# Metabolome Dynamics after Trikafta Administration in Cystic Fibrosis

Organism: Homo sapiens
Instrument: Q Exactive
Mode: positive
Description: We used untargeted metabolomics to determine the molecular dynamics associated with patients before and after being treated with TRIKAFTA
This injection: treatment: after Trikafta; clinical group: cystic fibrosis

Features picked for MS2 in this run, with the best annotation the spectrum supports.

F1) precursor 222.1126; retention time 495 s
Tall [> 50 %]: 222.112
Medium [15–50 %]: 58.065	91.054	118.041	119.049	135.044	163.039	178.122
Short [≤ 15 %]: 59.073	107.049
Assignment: Ion formula C12H16NO3+; adduct and structure open. Estimated probability 1.00.
Assigned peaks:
  58.065 = C3H8N+
  91.054 = C7H7+
  107.049 = C7H7O+
  118.041 = C8H6O+•
  119.049 = C8H7O+
  135.044 = C8H7O2+
  163.039 = C9H7O3+
  178.122 = C11H16NO+
  222.112 = C12H16NO3+ (precursor)

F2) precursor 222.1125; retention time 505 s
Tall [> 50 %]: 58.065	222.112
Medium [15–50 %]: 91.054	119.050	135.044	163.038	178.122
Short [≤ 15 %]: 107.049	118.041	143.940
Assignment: Ion formula C12H16NO3+; adduct and structure open. Estimated probability 1.00.
Assigned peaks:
  58.065 = C3H8N+
  91.054 = C7H7+
  107.049 = C7H7O+
  118.041 = C8H6O+•
  119.050 = C8H7O+
  135.044 = C8H7O2+
  163.038 = C9H7O3+
  178.122 = C11H16NO+
  222.112 = C12H16NO3+ (precursor)

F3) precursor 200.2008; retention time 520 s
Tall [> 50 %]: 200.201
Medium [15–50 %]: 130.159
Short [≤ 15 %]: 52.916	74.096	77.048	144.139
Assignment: Ion C12H26NO+, likely [M+H]+ of C12H25NO; structure open. Estimated probability 0.93.
Assigned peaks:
  74.096 = C4H12N+
  130.159 = C8H20N+
  144.139 = C8H18NO+
  200.201 = C12H26NO+ (precursor)
Ranked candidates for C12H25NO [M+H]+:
  N,N-bis(2-methylpropyl)butanamide, CCCC(=O)N(CC(C)C)CC(C)C 0.11
  N,N-dibutylbutanamide, CCCCN(CCCC)C(=O)CCC 0.08
  none of these 0.81

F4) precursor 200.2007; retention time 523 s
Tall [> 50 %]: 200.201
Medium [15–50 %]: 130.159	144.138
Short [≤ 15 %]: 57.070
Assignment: Ion C12H26NO+, likely [M+H]+ of C12H25NO; structure open. Estimated probability 1.00.
Assigned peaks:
  57.070 = C4H9+
  130.159 = C8H20N+
  144.138 = C8H18NO+
  200.201 = C12H26NO+ (precursor)
Ranked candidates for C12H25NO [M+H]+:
  N,N-dibutylbutanamide, CCCCN(CCCC)C(=O)CCC 0.11
  N,N-dibutyl-2-methylpropanamide, CCCCN(CCCC)C(=O)C(C)C 0.04
  none of these 0.85

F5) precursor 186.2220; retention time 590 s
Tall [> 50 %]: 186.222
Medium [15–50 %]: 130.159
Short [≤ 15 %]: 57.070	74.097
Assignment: Ion formula C12H28N+; adduct and structure open. Likely class: Organonitrogen compounds. Estimated probability 1.00.
Assigned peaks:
  57.070 = C4H9+
  74.097 = C4H12N+
  130.159 = C8H20N+
  186.222 = C12H28N+ (precursor)

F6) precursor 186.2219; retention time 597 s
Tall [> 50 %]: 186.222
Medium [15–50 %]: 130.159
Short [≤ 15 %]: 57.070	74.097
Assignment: Ion formula C12H28N+; adduct and structure open. Likely class: Organonitrogen compounds. Estimated probability 1.00.
Assigned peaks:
  57.070 = C4H9+
  74.097 = C4H12N+
  130.159 = C8H20N+
  186.222 = C12H28N+ (precursor)
